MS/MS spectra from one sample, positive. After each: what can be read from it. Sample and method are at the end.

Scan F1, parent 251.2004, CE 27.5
67.0550|100 [C5H7+], 79.0549|27 [C6H7+], 81.0705|88 [C6H9+], 93.0704|30 [C7H9+], 95.0860|80 [C7H11+],
98.9846|27, 107.0859|17 [C8H11+], 109.1015|36 [C8H13+], 121.1013|22 [C9H13+], 251.2006|26 [C16H27O2+ (precursor)]
Result: Ion formula C16H27O2+; adduct and structure open. Class: Fatty Acyls.

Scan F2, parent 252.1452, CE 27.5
74.0243|3, 81.0705|3, 88.0398|7 [C3H6NO2+], 91.0547|13 [C7H7+], 98.9846|16,
119.0355|2, 134.0448|8, 136.0617|100 [C5H6N5+], 234.1348|17 [C11H16N5O+], 252.1453|54 [C11H18N5O2+ (precursor)]
Result: Ion C11H18N5O2+, likely [M+H]+ of C11H17N5O2; structure open. Class: Imidazopyrimidines.

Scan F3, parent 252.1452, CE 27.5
81.0705|4, 98.9846|18, 136.0618|100 [C5H6N5+], 137.0459|2, 234.1348|16 [C11H16N5O+],
252.1454|54 [C11H18N5O2+ (precursor)]
Result: Ion C11H18N5O2+, likely [M+H]+ of C11H17N5O2; structure open. Class: Imidazopyrimidines.

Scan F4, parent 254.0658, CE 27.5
65.0394|3, 98.9846|5, 121.0286|100 [C7H5O2+], 134.0448|3
Result: Ion formula C11H12NO6+; adduct and structure open. Class: Carboxylic acids and derivatives.

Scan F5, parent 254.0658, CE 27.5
65.0394|4, 98.9847|3, 121.0286|100 [C7H5O2+], 134.0447|2
Result: Ion formula C11H12NO6+; adduct and structure open. Class: Carboxylic acids and derivatives.

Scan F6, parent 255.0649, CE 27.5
67.0186|3 [C4H3O+], 68.9978|1 [C3HO2+], 103.0546|3 [C8H7+], 105.0337|1 [C7H5O+], 129.0336|2 [C9H5O+],
147.0442|1 [C9H7O2+], 153.0182|9 [C7H5O4+], 171.0291|1, 209.0593|1 [C14H9O2+], 255.0650|100 [C15H11O4+ (precursor)]
Result: Putatively Chrysin (C15H10O4, [M+H]+): O=c1cc(-c2ccccc2)oc2cc(O)cc(O)c12. (Phenylpropanoids and polyketides / Flavonoids). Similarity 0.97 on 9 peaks.

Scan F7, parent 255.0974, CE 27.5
57.0343|3 [C3H5O+], 73.0290|2 [C3H5O2+], 80.0501|3, 85.0291|3 [C4H5O2+], 106.0291|8 [C6H4NO+],
123.0554|100 [C6H7N2O+], 124.0395|3, 133.0494|2 [C5H9O4+]
Result: Level 2: Nicotinamide riboside | C11H15N2O5 | [M]+ | c1cc[n+](C2OC(CO)C(O)C2O)cc1C(N)=O No standard was run, so an isomer is possible. Class: Organooxygen compounds.

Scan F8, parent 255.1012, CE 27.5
91.0547|9 [C7H7+], 149.0597|13 [C9H9O2+], 166.0777|11 [C13H10+•], 177.0545|52 [C10H9O3+], 181.1011|8 [C14H13+],
209.0959|8 [C15H13O+], 212.0831|12 [C14H12O2+•], 227.1064|100 [C15H15O2+], 240.0781|10, 255.1014|67 [C16H15O3+ (precursor)]
Result: Ion formula C16H15O3+; adduct and structure open.

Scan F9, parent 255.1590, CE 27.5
69.0707|17 [C5H9+], 98.9846|16, 107.0859|16 [C8H11+], 121.1014|16 [C9H13+], 135.0804|32 [C9H11O+],
191.1429|26 [C13H19O+], 195.1378|27 [C12H19O2+], 209.1536|13 [C13H21O2+], 219.1380|39 [C14H19O2+], 237.1484|100 [C14H21O3+]
Result: Ion C14H23O4+, likely [M+H]+ of C14H22O4; structure open.

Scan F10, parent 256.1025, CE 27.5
57.0343|10 [C3H5O+], 85.0291|9 [C4H5O2+], 115.0244|12, 119.0188|10, 124.0394|100,
133.0346|12, 145.0342|11, 189.0396|13 [C7H9O6+], 233.0145|13, 251.0248|32
Result: Ion formula C8H18NO8+; adduct and structure open.

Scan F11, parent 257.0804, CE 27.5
67.0185|2 [C4H3O+], 79.0549|3 [C6H7+], 91.0546|2 [C7H7+ benzyl/tropylium], 103.0546|29 [C8H7+], 107.0493|3 [C7H7O+],
131.0491|46 [C9H7O+], 153.0181|100 [C7H5O4+], 173.0599|3 [C11H9O2+], 215.0704|2 [C13H11O3+], 257.0806|66 [C15H13O4+ (precursor)]
Result: Level 2: Pinocembrin | C15H12O4 | [M+H]+ | O=C1CC(c2ccccc2)Oc2cc(O)cc(O)c21. Compound class: Phenylpropanoids and polyketides > Flavonoids.

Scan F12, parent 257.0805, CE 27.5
67.0185|2 [C4H3O+], 79.0548|3 [C6H7+], 91.0547|3 [C7H7+ benzyl/tropylium], 103.0546|23 [C8H7+], 107.0494|4 [C7H7O+],
131.0491|45 [C9H7O+], 153.0181|100 [C7H5O4+], 171.0286|2, 173.0599|2 [C11H9O2+], 257.0806|86 [C15H13O4+ (precursor)]
Result: [M+H]+ of Pinocembrin (C15H12O4); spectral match. O=C1CC(c2ccccc2)Oc2cc(O)cc(O)c21. Compound class: Phenylpropanoids and polyketides / Flavonoids.

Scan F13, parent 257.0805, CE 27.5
131.0492|22 [C9H7O+], 165.0698|25 [C13H9+], 169.0646|20 [C12H9O+], 185.0960|19 [C13H13O+], 197.0596|34 [C13H9O2+],
199.0389|23 [C12H7O3+], 211.0753|29 [C14H11O2+], 213.0909|22 [C14H13O2+], 239.0702|32 [C15H11O3+], 257.0807|100 [C15H13O4+ (precursor)]
Result: Ion formula C15H13O4+; adduct and structure open.

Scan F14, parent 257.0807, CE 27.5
68.9978|6 [C3HO2+], 105.0339|5 [C7H5O+], 141.0698|9 [C11H9+], 165.0699|20 [C13H9+], 169.0648|6 [C12H9O+],
183.0804|5 [C13H11O+], 197.0597|7 [C13H9O2+], 211.0753|19 [C14H11O2+], 239.0701|100 [C15H11O3+], 257.0807|11 [C15H13O4+ (precursor)]
Result: Ion C15H13O4+, likely [M+H]+ of C15H12O4; structure open.

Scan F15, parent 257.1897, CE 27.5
105.0703|22 [C8H9+], 111.0443|35, 121.1013|51 [C9H13+], 145.1011|20 [C11H13+], 147.0439|50,
157.1011|24 [C12H13+], 159.1169|27 [C12H15+], 173.1324|30 [C13H17+], 199.1479|31 [C15H19+], 257.1899|100 [C18H25O+ (precursor)]
Result: Ion formula C18H25O+; adduct and structure open. Class: Prenol lipids.

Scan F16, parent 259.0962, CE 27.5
91.0547|100 [C7H7+], 105.0702|78 [C8H9+], 127.0391|6 [C6H7O3+], 133.0647|12 [C9H9O+], 155.0338|4 [C7H7O4+],
157.0650|3 [C11H9O+], 171.0804|3, 199.0753|9 [C13H11O2+], 241.0858|3 [C15H13O3+], 259.0965|18 [C15H15O4+ (precursor)]
Result: C15H14O4, [M+H]+: 2',4',6'-Trihydroxydihydrochalcone or an isomer (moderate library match). O=C(CCc1ccccc1)c1c(O)cc(O)cc1O. Belongs to Linear 1,3-diarylpropanoids.

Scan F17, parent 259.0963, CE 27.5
69.0342|100 [C4H5O+], 87.0446|22 [C4H7O2+], 103.0546|8 [C8H7+], 105.0701|22 [C8H9+], 131.0491|32 [C9H7O+],
155.0339|34 [C7H7O4+], 173.0445|69, 195.0802|7 [C14H11O+], 239.1042|6, 259.0966|22 [C15H15O4+ (precursor)]
Result: Ion C15H15O4+, likely [M+H]+ of C15H14O4; structure open.

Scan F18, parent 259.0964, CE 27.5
91.0547|58 [C7H7+], 103.0545|9 [C8H7+], 105.0703|44 [C8H9+], 107.0495|10 [C7H7O+], 135.0441|56 [C8H7O2+],
137.0597|14 [C8H9O2+], 163.0389|100 [C9H7O3+], 213.0910|12 [C14H13O2+], 241.0858|82 [C15H13O3+], 259.0965|20 [C15H15O4+ (precursor)]
Result: Ion formula C15H15O4+; adduct and structure open. Class: Stilbenes.

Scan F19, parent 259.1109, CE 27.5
56.0503|45 [C3H6N+], 58.9958|16 [C2H3S+], 85.0112|21 [C4H5S+], 98.0968|78 [C6H12N+], 113.0422|33 [C6H9S+],
116.0167|31 [C4H6NOS+], 156.0842|55 [C8H14NS+], 156.1020|58 [C8H14NO2+], 216.0684|18 [C9H14NO3S+], 259.1113|100 [C11H19N2O3S+ (precursor)]
Result: Ion C11H19N2O3S+, likely [M+H]+ of C11H18N2O3S; structure open. Class: Carboxylic acids and derivatives.

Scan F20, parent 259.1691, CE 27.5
81.0705|20 [C6H9+], 107.0495|12 [C7H7O+], 109.0650|30 [C7H9O+], 121.0650|10 [C8H9O+], 123.1168|20 [C9H15+],
137.0596|100 [C8H9O2+], 163.0753|12 [C10H11O2+], 175.0753|11 [C11H11O2+], 189.0907|12 [C12H13O2+], 259.1692|77 [C17H23O2+ (precursor)]
Result: Ion C17H23O2+, likely [M+H]+ of C17H22O2; structure open. Class: Prenol lipids.

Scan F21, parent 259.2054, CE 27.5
69.0707|38 [C5H9+], 85.0654|31 [C5H9O+], 105.0703|29 [C8H9+], 119.0857|52 [C9H11+], 133.1012|35 [C10H13+],
145.1011|40 [C11H13+], 159.1168|36 [C12H15+], 161.1325|33 [C12H17+], 175.1481|89 [C13H19+], 259.2056|100 [C18H27O+ (precursor)]
Result: Ion formula C18H27O+; adduct and structure open. Class: Prenol lipids.

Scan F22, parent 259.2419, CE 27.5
69.0706|28 [C5H9+], 81.0705|60 [C6H9+], 95.0860|63 [C7H11+], 107.0858|41 [C8H11+], 109.1015|42 [C8H13+],
119.0857|31 [C9H11+], 121.1014|34 [C9H13+], 123.1169|42 [C9H15+], 203.1794|31 [C15H23+], 259.2420|100 [C19H31+ (precursor)]
Result: Ion formula C19H31+; adduct and structure open.

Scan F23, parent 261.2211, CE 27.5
67.0550|42 [C5H7+], 79.0548|58 [C6H7+], 81.0705|50 [C6H9+], 93.0704|73 [C7H9+], 95.0860|37 [C7H11+],
107.0859|49 [C8H11+], 121.1013|46 [C9H13+], 135.1168|35 [C10H15+], 243.2107|33 [C18H27+], 261.2212|100 [C18H29O+ (precursor)]
Result: Ion formula C18H29O+; adduct and structure open.

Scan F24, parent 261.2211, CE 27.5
67.0550|46 [C5H7+], 79.0549|58 [C6H7+], 81.0705|52 [C6H9+], 93.0704|81 [C7H9+], 95.0860|37 [C7H11+],
107.0858|54 [C8H11+], 121.1013|43 [C9H13+], 135.1168|36 [C10H15+], 243.2107|33 [C18H27+], 261.2212|100 [C18H29O+ (precursor)]
Result: Ion formula C18H29O+; adduct and structure open.

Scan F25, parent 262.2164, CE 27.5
91.0547|4 [C7H7+], 93.0704|3 [C7H9+], 105.0702|5 [C8H9+], 119.0857|3 [C9H11+], 131.0856|3 [C10H11+],
145.1011|4 [C11H13+], 147.1169|5 [C11H15+], 187.1485|4 [C14H19+], 244.2060|54 [C17H26N+], 262.2165|100 [C17H28NO+ (precursor)]
Result: Ion formula C17H28NO+; adduct and structure open.

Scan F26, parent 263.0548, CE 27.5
145.0647|56 [C10H9O+], 161.0598|32 [C10H9O2+], 173.0597|65 [C11H9O2+], 181.0131|100 [C8H5O5+], 189.0545|39 [C11H9O3+],
201.0546|92 [C12H9O3+], 217.0495|58 [C12H9O4+], 219.0651|72 [C12H11O4+], 235.0599|30 [C12H11O5+], 263.0550|39 [C13H11O6+ (precursor)]
Result: Ion C13H11O6+, likely [M+H]+ of C13H10O6; structure open.

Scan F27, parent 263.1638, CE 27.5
55.0550|47 [C4H7+], 81.0705|43 [C6H9+], 83.0861|99 [C6H11+], 93.0703|20 [C7H9+], 107.0858|39 [C8H11+],
109.0651|100 [C7H9O+], 111.0807|20 [C7H11O+], 137.0595|25 [C8H9O2+], 139.1117|25 [C9H15O+], 221.1533|21 [C14H21O2+]
Result: Ion formula C16H23O3+; adduct and structure open.

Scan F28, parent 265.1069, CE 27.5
144.0571|46 [C10H8O+•], 145.0648|67 [C10H9O+], 159.0805|57 [C11H11O+], 167.0703|71 [C9H11O3+], 173.0597|88 [C11H9O2+],
187.0755|65 [C12H11O2+], 190.0625|53 [C11H10O3+•], 205.0859|100 [C12H13O3+], 219.1012|46 [C13H15O3+], 247.0961|71 [C14H15O4+]
Result: Ion formula C14H17O5+; adduct and structure open.
Possible structures (probability): COc1cc(C2OCC3C(O)OCC23)cc(OC)c1O as [M+H-H2O]+ (0.37); COC(=O)C=CC=Cc1cc(OC)c(O)c(OC)c1 as [M+H]+ (0.03); something else (0.60)

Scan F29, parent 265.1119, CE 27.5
55.9353|5, 56.9657|9, 81.0453|12 [C4H5N2+], 85.0291|8, 98.9756|5,
122.0715|100 [C6H8N3+], 144.0477|27 [C6H10NOS+], 163.0260|7, 241.9499|5, 259.9612|9
Result: Ion formula C12H17N4OS+; adduct and structure open. Class: Diazines.

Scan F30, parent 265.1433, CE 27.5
91.0547|56 [C7H7+], 93.0704|52 [C7H9+], 105.0703|74 [C8H9+], 119.0857|100 [C9H11+], 131.0856|47 [C10H11+],
135.0805|74 [C9H11O+], 159.1167|52 [C12H15+], 175.0754|74 [C11H11O2+], 201.1274|47 [C14H17O+], 265.1427|52 [C15H21O4+ (precursor)]
Result: Ion formula C15H21O4+; adduct and structure open.

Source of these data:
Organism listed for the study: Morella rubra
Acquired on: Q Exactive
Title: Reference metabolome of Morella rubra, several tissues, redundant spectra removed
